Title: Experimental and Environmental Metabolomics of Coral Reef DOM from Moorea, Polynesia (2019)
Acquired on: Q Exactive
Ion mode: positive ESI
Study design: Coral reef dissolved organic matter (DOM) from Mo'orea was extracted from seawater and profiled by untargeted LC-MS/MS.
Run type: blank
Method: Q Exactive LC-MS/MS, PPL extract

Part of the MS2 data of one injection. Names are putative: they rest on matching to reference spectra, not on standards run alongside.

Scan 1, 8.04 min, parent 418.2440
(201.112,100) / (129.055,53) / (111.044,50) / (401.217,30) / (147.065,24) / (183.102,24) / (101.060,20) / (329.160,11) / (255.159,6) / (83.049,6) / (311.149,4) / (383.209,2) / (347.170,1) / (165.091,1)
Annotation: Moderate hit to (AA-BD)2 cylic, O=C1CCCCC(=O)OCCCCOC(=O)CCCCC(=O)OCCCCO1; C20H32O8 as [M+NH4]+. The formula is firmer than the structure.
Peaks:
  83.049 = C5H7O+
  101.060 = C5H9O2+
  111.044 = C6H7O2+
  183.102 = C10H15O3+
  201.112 = C10H17O4+
  255.159 = C14H23O4+
  401.217 = C20H33O8+

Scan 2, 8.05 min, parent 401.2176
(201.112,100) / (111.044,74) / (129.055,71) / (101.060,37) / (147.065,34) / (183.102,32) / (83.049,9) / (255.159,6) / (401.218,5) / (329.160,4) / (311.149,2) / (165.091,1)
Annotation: Composition C20H33O8+; not identified further. Estimated probability 1.00.
Peaks:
  83.049 = C5H7O+
  101.060 = C5H9O2+
  111.044 = C6H7O2+
  183.102 = C10H15O3+
  201.112 = C10H17O4+
  255.159 = C14H23O4+
  401.218 = C20H33O8+ precursor

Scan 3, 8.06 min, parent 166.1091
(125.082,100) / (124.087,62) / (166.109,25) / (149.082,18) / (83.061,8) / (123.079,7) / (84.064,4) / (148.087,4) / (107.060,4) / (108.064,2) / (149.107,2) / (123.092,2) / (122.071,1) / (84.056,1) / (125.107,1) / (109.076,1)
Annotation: Composition C7H12N5+; not identified further. Estimated probability 1.00.
Peaks:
  83.061 = C4H7N2+
  124.087 = C6H10N3+
  125.082 = C5H9N4+
  149.082 = C7H9N4+
  166.109 = C7H12N5+ precursor

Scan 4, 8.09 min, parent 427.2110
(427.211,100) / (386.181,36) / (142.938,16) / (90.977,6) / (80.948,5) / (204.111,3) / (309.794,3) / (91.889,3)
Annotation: Not annotated.

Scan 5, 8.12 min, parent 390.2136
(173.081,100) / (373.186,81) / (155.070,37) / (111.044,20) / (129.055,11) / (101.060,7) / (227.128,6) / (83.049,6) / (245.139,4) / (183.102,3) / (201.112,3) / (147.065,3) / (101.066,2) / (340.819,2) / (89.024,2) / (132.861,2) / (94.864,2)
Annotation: C18H32NO8+; most likely C18H28O8 as [M+NH4]+. No structure assigned. Estimated probability 1.00.
Peaks:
  83.049 = C5H7O+
  101.060 = C5H9O2+
  111.044 = C6H7O2+
  155.070 = C8H11O3+
  173.081 = C8H13O4+
  227.128 = C12H19O4+
  245.139 = C12H21O5+
  373.186 = C18H29O8+
Ranked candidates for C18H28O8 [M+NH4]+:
  O=C1CCCCC(=O)OCCOC(=O)CCCCC(=O)OCCCCO1 (in silico), p=11%
  other, p=89%

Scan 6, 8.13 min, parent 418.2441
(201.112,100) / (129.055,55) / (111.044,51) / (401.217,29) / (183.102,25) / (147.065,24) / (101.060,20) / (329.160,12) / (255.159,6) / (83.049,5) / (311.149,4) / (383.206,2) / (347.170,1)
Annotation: Tentative: (AA-BD)2 cylic (C20H32O8, [M+NH4]+), O=C1CCCCC(=O)OCCCCOC(=O)CCCCC(=O)OCCCCO1, or a close isomer.
Peaks:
  83.049 = C5H7O+
  101.060 = C5H9O2+
  111.044 = C6H7O2+
  183.102 = C10H15O3+
  201.112 = C10H17O4+
  255.159 = C14H23O4+
  401.217 = C20H33O8+

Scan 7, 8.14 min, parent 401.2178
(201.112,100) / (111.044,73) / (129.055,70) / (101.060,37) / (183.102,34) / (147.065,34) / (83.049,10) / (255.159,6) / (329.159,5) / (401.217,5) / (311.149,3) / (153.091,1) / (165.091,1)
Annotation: Composition C20H33O8+; not identified further. Likely class: Carboxylic acids and derivatives. Estimated probability 1.00.
Peaks:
  83.049 = C5H7O+
  101.060 = C5H9O2+
  111.044 = C6H7O2+
  183.102 = C10H15O3+
  201.112 = C10H17O4+
  255.159 = C14H23O4+
  329.159 = C16H25O7+
  401.217 = C20H33O8+ precursor

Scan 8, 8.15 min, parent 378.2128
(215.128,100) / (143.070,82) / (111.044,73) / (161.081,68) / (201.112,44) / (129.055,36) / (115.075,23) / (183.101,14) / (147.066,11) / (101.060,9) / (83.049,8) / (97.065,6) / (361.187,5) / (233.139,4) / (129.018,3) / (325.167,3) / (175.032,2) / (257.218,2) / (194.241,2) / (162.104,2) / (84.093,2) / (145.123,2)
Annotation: C17H32NO8+; most likely C17H28O8 as [M+NH4]+. No structure assigned. Estimated probability 1.00.
Peaks:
  83.049 = C5H7O+
  97.065 = C6H9O+
  101.060 = C5H9O2+
  111.044 = C6H7O2+
  115.075 = C6H11O2+
  143.070 = C7H11O3+
  161.081 = C7H13O4+
  183.101 = C10H15O3+
  201.112 = C10H17O4+
  215.128 = C11H19O4+
  361.187 = C17H29O8+
Ranked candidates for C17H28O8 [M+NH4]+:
  COC(=O)CCCCC(=O)OCCCCOC(=O)CCCCC(=O)O (in silico), p=7%
  O=C(O)CCCCCC(=O)OCCCCOC(=O)CCCCC(=O)O (in silico), p=4%
  other, p=89%

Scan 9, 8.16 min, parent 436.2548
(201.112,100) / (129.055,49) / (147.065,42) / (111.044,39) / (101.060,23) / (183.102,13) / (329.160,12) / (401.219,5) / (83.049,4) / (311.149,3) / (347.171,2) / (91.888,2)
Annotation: (AA-BD)2 linear, O=C(O)CCCCC(=O)OCCCCOC(=O)CCCCC(=O)OCCCCO or a close isomer (C20H34O9, [M+NH4]+). Estimated probability 0.99.
Peaks:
  83.049 = C5H7O+
  101.060 = C5H9O2+
  111.044 = C6H7O2+
  183.102 = C10H15O3+
  201.112 = C10H17O4+
Ranked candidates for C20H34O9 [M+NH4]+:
  (AA-BD)2 linear, O=C(O)CCCCC(=O)OCCCCOC(=O)CCCCC(=O)OCCCCO, p=41%
  other, p=59%

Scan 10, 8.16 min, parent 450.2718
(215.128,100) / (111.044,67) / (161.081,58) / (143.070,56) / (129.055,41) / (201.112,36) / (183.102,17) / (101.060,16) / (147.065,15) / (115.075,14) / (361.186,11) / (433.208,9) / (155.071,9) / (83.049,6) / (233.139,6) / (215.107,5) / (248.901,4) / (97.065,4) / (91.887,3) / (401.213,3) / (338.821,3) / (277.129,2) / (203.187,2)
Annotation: C21H40NO9+; most likely C21H36O9 as [M+NH4]+. No structure assigned. Estimated probability 0.98.
Peaks:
  83.049 = C5H7O+
  101.060 = C5H9O2+
  111.044 = C6H7O2+
  115.075 = C6H11O2+
  143.070 = C7H11O3+
  155.071 = C8H11O3+
  161.081 = C7H13O4+
  183.102 = C10H15O3+
  201.112 = C10H17O4+
  215.107 = C14H15O2+
  215.128 = C11H19O4+
  233.139 = C11H21O5+
  361.186 = C17H29O8+

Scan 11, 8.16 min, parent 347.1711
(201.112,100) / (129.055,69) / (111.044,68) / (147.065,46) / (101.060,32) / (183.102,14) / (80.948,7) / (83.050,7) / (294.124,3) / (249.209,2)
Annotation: C16H27O8+; most likely C16H26O8 as [M+H]+. No structure assigned. Estimated probability 0.92.
Peaks:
  83.050 = C5H7O+
  101.060 = C5H9O2+
  111.044 = C6H7O2+
  183.102 = C10H15O3+
  201.112 = C10H17O4+
Ranked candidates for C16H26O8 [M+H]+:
  6-[4-(5-carboxypentanoyloxy)butoxy]-6-oxohexanoic acid, O=C(O)CCCCC(=O)OCCCCOC(=O)CCCCC(=O)O, p=28%
  6-[3-(5-carboxypentanoyloxy)butoxy]-6-oxohexanoic acid, CC(CCOC(=O)CCCCC(=O)O)OC(=O)CCCCC(=O)O, p=15%
  CC(COC(=O)CCCCC(=O)O)COC(=O)CCCCC(=O)O, p=5%
  other, p=52%

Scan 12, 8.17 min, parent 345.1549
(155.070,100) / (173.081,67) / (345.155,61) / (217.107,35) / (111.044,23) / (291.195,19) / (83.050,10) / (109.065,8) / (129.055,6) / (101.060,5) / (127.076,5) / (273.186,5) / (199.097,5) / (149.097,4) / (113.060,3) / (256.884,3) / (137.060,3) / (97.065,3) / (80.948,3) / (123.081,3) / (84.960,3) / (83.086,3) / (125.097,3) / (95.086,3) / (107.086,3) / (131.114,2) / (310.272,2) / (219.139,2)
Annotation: Composition C16H25O8+; not identified further. Estimated probability 0.99.
Peaks:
  83.050 = C5H7O+
  101.060 = C5H9O2+
  109.065 = C7H9O+
  111.044 = C6H7O2+
  127.076 = C7H11O2+
  149.097 = C10H13O+
  155.070 = C8H11O3+
  173.081 = C8H13O4+
  199.097 = C10H15O4+
  217.107 = C10H17O5+
  345.155 = C16H25O8+ precursor

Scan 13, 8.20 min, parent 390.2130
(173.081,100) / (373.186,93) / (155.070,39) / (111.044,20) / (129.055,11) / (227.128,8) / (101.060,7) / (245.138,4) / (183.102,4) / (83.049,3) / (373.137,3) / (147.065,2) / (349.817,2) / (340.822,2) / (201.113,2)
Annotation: C18H32NO8+; most likely C18H28O8 as [M+NH4]+. No structure assigned. Estimated probability 1.00.
Peaks:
  101.060 = C5H9O2+
  111.044 = C6H7O2+
  155.070 = C8H11O3+
  173.081 = C8H13O4+
  227.128 = C12H19O4+
  245.138 = C12H21O5+
  373.186 = C18H29O8+
Ranked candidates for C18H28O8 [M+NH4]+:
  O=C1CCCCC(=O)OCCOC(=O)CCCCC(=O)OCCCCO1 (in silico), p=11%
  other, p=89%

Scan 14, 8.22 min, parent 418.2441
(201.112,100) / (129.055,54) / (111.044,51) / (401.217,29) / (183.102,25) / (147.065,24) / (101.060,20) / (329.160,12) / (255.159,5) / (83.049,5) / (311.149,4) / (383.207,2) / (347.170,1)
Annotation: Tentative: (AA-BD)2 cylic (C20H32O8, [M+NH4]+), O=C1CCCCC(=O)OCCCCOC(=O)CCCCC(=O)OCCCCO1, or a close isomer.
Peaks:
  83.049 = C5H7O+
  101.060 = C5H9O2+
  111.044 = C6H7O2+
  183.102 = C10H15O3+
  201.112 = C10H17O4+
  255.159 = C14H23O4+
  401.217 = C20H33O8+

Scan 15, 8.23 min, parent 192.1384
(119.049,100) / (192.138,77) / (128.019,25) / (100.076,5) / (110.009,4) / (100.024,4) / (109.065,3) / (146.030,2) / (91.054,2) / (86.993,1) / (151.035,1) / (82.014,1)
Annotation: Composition C12H18NO+; not identified further. Likely class: Benzene and substituted derivatives. Estimated probability 1.00.
Peaks:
  100.076 = C5H10NO+
  119.049 = C8H7O+
  192.138 = C12H18NO+ precursor

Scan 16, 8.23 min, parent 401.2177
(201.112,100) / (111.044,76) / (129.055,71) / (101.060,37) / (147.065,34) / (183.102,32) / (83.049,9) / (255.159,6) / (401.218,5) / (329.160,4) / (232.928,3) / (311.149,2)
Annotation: Composition C20H33O8+; not identified further. Estimated probability 1.00.
Peaks:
  83.049 = C5H7O+
  101.060 = C5H9O2+
  111.044 = C6H7O2+
  183.102 = C10H15O3+
  201.112 = C10H17O4+
  255.159 = C14H23O4+
  329.160 = C16H25O7+
  401.218 = C20H33O8+ precursor

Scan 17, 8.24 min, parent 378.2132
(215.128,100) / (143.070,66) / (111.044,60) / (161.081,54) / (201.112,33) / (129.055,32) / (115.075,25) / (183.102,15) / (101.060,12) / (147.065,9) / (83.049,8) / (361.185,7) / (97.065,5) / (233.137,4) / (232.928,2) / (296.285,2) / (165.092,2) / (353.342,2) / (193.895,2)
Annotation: C17H32NO8+; most likely C17H28O8 as [M+NH4]+. No structure assigned. Estimated probability 1.00.
Peaks:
  83.049 = C5H7O+
  97.065 = C6H9O+
  101.060 = C5H9O2+
  111.044 = C6H7O2+
  115.075 = C6H11O2+
  143.070 = C7H11O3+
  161.081 = C7H13O4+
  183.102 = C10H15O3+
  201.112 = C10H17O4+
  215.128 = C11H19O4+
  361.185 = C17H29O8+
Ranked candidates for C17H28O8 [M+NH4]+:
  COC(=O)CCCCC(=O)OCCCCOC(=O)CCCCC(=O)O (in silico), p=7%
  O=C(O)CCCCCC(=O)OCCCCOC(=O)CCCCC(=O)O (in silico), p=4%
  other, p=89%

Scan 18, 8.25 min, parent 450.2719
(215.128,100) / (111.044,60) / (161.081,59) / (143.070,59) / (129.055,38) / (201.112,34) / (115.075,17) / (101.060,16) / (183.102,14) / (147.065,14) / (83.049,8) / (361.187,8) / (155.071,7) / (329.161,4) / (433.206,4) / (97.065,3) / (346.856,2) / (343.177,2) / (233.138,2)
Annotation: C21H40NO9+; most likely C21H36O9 as [M+NH4]+. No structure assigned. Estimated probability 0.98.
Peaks:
  83.049 = C5H7O+
  101.060 = C5H9O2+
  111.044 = C6H7O2+
  115.075 = C6H11O2+
  143.070 = C7H11O3+
  155.071 = C8H11O3+
  161.081 = C7H13O4+
  183.102 = C10H15O3+
  201.112 = C10H17O4+
  215.128 = C11H19O4+
  361.187 = C17H29O8+

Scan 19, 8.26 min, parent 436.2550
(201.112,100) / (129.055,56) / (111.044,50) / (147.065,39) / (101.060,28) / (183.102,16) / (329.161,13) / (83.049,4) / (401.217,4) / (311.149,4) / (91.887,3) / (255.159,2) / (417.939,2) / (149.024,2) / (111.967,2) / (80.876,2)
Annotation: (AA-BD)2 linear, O=C(O)CCCCC(=O)OCCCCOC(=O)CCCCC(=O)OCCCCO or a close isomer (C20H34O9, [M+NH4]+). Estimated probability 0.99.
Peaks:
  83.049 = C5H7O+
  101.060 = C5H9O2+
  111.044 = C6H7O2+
  183.102 = C10H15O3+
  201.112 = C10H17O4+
Ranked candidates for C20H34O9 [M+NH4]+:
  (AA-BD)2 linear, O=C(O)CCCCC(=O)OCCCCOC(=O)CCCCC(=O)OCCCCO, p=41%
  other, p=59%

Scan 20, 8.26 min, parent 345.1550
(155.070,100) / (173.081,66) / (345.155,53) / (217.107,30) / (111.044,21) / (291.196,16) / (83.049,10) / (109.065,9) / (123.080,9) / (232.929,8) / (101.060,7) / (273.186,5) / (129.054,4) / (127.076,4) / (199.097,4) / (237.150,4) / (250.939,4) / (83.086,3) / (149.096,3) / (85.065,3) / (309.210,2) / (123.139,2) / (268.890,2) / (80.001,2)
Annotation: Composition C16H25O8+; not identified further. Estimated probability 0.99.
Peaks:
  83.049 = C5H7O+
  101.060 = C5H9O2+
  109.065 = C7H9O+
  111.044 = C6H7O2+
  123.080 = C8H11O+
  127.076 = C7H11O2+
  155.070 = C8H11O3+
  173.081 = C8H13O4+
  199.097 = C10H15O4+
  217.107 = C10H17O5+
  345.155 = C16H25O8+ precursor

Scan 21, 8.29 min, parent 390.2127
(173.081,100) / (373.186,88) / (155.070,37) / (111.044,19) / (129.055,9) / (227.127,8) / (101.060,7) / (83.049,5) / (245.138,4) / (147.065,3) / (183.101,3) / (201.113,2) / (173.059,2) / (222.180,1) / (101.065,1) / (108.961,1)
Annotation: C18H32NO8+; most likely C18H28O8 as [M+NH4]+. No structure assigned. Estimated probability 1.00.
Peaks:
  83.049 = C5H7O+
  101.060 = C5H9O2+
  111.044 = C6H7O2+
  155.070 = C8H11O3+
  173.081 = C8H13O4+
  227.127 = C12H19O4+
  245.138 = C12H21O5+
  373.186 = C18H29O8+
Ranked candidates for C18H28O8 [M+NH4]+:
  O=C1CCCCC(=O)OCCOC(=O)CCCCC(=O)OCCCCO1 (in silico), p=11%
  other, p=89%

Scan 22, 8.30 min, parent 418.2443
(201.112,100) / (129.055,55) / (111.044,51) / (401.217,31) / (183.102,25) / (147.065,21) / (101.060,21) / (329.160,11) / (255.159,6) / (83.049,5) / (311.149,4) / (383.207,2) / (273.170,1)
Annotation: C20H32O8, [M+NH4]+: (AA-BD)2 cylic or an isomer (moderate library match). O=C1CCCCC(=O)OCCCCOC(=O)CCCCC(=O)OCCCCO1.
Peaks:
  83.049 = C5H7O+
  101.060 = C5H9O2+
  111.044 = C6H7O2+
  183.102 = C10H15O3+
  201.112 = C10H17O4+
  255.159 = C14H23O4+
  401.217 = C20H33O8+
